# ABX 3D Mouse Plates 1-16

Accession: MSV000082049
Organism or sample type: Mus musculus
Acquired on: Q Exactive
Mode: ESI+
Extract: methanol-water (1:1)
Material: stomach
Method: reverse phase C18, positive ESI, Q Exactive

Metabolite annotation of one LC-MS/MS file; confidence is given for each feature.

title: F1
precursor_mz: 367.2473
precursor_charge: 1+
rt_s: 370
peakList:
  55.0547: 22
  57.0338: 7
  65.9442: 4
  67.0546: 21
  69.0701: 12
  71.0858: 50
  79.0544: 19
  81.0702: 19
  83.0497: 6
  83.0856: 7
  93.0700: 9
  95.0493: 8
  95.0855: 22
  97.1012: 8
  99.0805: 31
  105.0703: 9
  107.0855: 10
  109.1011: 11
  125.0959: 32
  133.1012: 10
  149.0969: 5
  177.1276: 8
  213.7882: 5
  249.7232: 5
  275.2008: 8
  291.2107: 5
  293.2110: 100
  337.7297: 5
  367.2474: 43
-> The ion is C21H35O5+. Confidence 0.96.
Peak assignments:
367.2474 C21H35O5+ precursor
293.2110 C18H29O3+ (loss of C3H6O2)
275.2008 C18H27O2+ (loss of C3H8O3)
177.1276 C12H17O+ (loss of C9H18O4)
149.0969 C10H13O+
133.1012 C10H13+
125.0959 C8H13O+
109.1011 C8H13+
107.0855 C8H11+
105.0703 C8H9+
99.0805 C6H11O+
97.1012 C7H13+
95.0855 C7H11+
95.0493 C6H7O+
93.0700 C7H9+
83.0856 C6H11+
83.0497 C5H7O+
81.0702 C6H9+
79.0544 C6H7+
71.0858 C5H11+
69.0701 C5H9+
67.0546 C5H7+
57.0338 C3H5O+
55.0547 C4H7+

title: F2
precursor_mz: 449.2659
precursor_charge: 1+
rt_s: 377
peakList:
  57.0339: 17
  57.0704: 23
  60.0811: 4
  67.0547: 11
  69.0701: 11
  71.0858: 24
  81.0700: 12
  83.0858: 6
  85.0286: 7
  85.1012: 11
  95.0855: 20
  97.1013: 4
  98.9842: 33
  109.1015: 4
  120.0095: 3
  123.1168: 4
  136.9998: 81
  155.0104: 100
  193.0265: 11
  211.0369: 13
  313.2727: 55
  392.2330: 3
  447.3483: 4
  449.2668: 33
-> The ion is C22H42O7P+. This ion alone may not settle the call. Confidence 0.91.
Peak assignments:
449.2668 C22H42O7P+ precursor
313.2727 C19H37O3+ (loss of C3H5O4P)
211.0369 C6H12O6P+
193.0265 C6H10O5P+
155.0104 C3H8O5P+
136.9998 C3H6O4P+
98.9842 H4O4P+
95.0855 C7H11+
85.1012 C6H13+
85.0286 C4H5O2+
83.0858 C6H11+
81.0700 C6H9+
71.0858 C5H11+
69.0701 C5H9+
67.0547 C5H7+
57.0704 C4H9+
57.0339 C3H5O+

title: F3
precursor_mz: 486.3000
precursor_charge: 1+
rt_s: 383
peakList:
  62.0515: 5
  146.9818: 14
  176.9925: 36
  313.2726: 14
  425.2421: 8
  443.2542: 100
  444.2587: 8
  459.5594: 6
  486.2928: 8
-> Unknown.

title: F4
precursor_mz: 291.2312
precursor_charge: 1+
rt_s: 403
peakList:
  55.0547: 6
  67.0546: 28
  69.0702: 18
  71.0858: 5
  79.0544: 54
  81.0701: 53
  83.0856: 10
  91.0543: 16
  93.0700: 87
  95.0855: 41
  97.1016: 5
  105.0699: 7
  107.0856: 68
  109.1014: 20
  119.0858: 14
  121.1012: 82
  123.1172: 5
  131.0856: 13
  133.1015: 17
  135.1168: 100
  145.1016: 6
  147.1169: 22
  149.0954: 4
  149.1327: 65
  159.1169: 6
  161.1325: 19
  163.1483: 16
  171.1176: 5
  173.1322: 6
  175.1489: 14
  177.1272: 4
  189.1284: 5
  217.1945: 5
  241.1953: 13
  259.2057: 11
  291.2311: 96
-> The ion is C19H31O2+. Class: Fatty Acyls. Confidence 1.00.
Peak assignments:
291.2311 C19H31O2+ precursor
259.2057 C18H27O+ (loss of CH4O)
241.1953 C18H25+ (loss of CH6O2)
217.1945 C16H25+ (loss of C3H6O2)
189.1284 C13H17O+ (loss of C6H14O)
177.1272 C12H17O+ (loss of C7H14O)
175.1489 C13H19+ (loss of C6H12O2)
173.1322 C13H17+ (loss of C6H14O2)
163.1483 C12H19+ (loss of C7H12O2)
161.1325 C12H17+ (loss of C7H14O2)
159.1169 C12H15+ (loss of C7H16O2)
149.1327 C11H17+ (loss of C8H14O2)
149.0954 C10H13O+ (loss of C9H18O)
147.1169 C11H15+ (loss of C8H16O2)
145.1016 C11H13+ (loss of C8H18O2)
135.1168 C10H15+ (loss of C9H16O2)
133.1015 C10H13+ (loss of C9H18O2)
131.0856 C10H11+ (loss of C9H20O2)
123.1172 C9H15+ (loss of C10H16O2)
121.1012 C9H13+ (loss of C10H18O2)
119.0858 C9H11+ (loss of C10H20O2)
109.1014 C8H13+ (loss of C11H18O2)
107.0856 C8H11+ (loss of C11H20O2)
105.0699 C8H9+ (loss of C11H22O2)
97.1016 C7H13+ (loss of C12H18O2)
95.0855 C7H11+ (loss of C12H20O2)
93.0700 C7H9+ (loss of C12H22O2)
91.0543 C7H7+
83.0856 C6H11+
81.0701 C6H9+
79.0544 C6H7+
71.0858 C5H11+
69.0702 C5H9+
67.0546 C5H7+
55.0547 C4H7+

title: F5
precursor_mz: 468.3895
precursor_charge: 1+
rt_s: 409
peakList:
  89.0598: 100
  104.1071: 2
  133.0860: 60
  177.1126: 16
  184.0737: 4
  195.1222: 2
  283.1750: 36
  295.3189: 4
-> C24H54NO7+; most likely C24H50O7 as [M+NH4]+. No structure assigned. Class: Organooxygen compounds. Confidence 0.90.
Chance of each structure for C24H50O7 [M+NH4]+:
Hexaethylene glycol monododecyl ether, CCCCCCCCCCCCOCCOCCOCCOCCOCCOCCO, p=0.15
CCCCCCCCCCC(C)OCCOCCOCCOCCOCCOCCO (in silico), p=0.05
CCCCCCCC(CCCC)OCCOCCOCCOCCOCCOCCO, p=0.04
none of these, p=0.76
Peak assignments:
283.1750 C12H27O7+ (loss of C12H27N)

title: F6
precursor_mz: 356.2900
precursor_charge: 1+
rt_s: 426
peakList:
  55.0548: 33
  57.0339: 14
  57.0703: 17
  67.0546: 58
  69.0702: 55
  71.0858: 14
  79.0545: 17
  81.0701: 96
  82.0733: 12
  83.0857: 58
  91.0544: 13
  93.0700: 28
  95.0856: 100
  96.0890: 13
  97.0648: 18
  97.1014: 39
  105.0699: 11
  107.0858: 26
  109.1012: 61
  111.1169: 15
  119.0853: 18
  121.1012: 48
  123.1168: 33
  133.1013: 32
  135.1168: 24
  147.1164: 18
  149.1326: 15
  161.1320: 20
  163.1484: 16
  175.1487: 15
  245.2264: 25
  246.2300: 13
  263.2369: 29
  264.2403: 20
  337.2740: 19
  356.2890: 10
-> Ion C19H38N3O3+; neutral C19H37N3O3, RDBE 3; structure open.
Peak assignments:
356.2890 C19H38N3O3+ precursor
337.2740 C19H35N3O2+•
263.2369 C18H31O+ (loss of CH7N3O2)
245.2264 C18H29+ (loss of CH9N3O3)
175.1487 C13H19+ (loss of C6H19N3O3)
163.1484 C12H19+ (loss of C7H19N3O3)
161.1320 C12H17+ (loss of C7H21N3O3)
149.1326 C11H17+
147.1164 C11H15+
135.1168 C10H15+
133.1013 C10H13+
123.1168 C9H15+
121.1012 C9H13+
119.0853 C9H11+
111.1169 C8H15+
109.1012 C8H13+
107.0858 C8H11+
105.0699 C8H9+
97.1014 C7H13+
97.0648 C6H9O+
95.0856 C7H11+
93.0700 C7H9+
91.0544 C7H7+
83.0857 C6H11+
81.0701 C6H9+
79.0545 C6H7+
71.0858 C5H11+
69.0702 C5H9+
67.0546 C5H7+
57.0703 C4H9+
57.0339 C3H5O+
55.0548 C4H7+

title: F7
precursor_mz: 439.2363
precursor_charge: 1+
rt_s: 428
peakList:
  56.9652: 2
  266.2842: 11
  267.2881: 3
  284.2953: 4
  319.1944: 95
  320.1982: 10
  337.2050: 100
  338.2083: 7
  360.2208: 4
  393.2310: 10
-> Not annotated.

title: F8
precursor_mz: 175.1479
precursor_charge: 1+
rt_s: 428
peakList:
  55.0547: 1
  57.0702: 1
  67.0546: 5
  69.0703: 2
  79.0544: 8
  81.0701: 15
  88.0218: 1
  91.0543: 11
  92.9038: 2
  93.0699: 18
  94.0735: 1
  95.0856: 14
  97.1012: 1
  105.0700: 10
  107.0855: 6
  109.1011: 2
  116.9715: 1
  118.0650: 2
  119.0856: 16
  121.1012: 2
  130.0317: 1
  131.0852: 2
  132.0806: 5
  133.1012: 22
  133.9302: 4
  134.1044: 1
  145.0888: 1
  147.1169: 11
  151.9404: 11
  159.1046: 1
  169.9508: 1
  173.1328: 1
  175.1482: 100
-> The ion is C13H19+. Confidence 1.00.
Peak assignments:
175.1482 C13H19+ precursor
147.1169 C11H15+ (loss of C2H4)
133.1012 C10H13+ (loss of C3H6)
131.0852 C10H11+ (loss of C3H8)
121.1012 C9H13+ (loss of C4H6)
119.0856 C9H11+ (loss of C4H8)
109.1011 C8H13+ (loss of C5H6)
107.0855 C8H11+ (loss of C5H8)
105.0700 C8H9+ (loss of C5H10)
95.0856 C7H11+ (loss of C6H8)
93.0699 C7H9+ (loss of C6H10)
91.0543 C7H7+ (loss of C6H12)
81.0701 C6H9+ (loss of C7H10)
79.0544 C6H7+ (loss of C7H12)
69.0703 C5H9+ (loss of C8H10)
67.0546 C5H7+ (loss of C8H12)
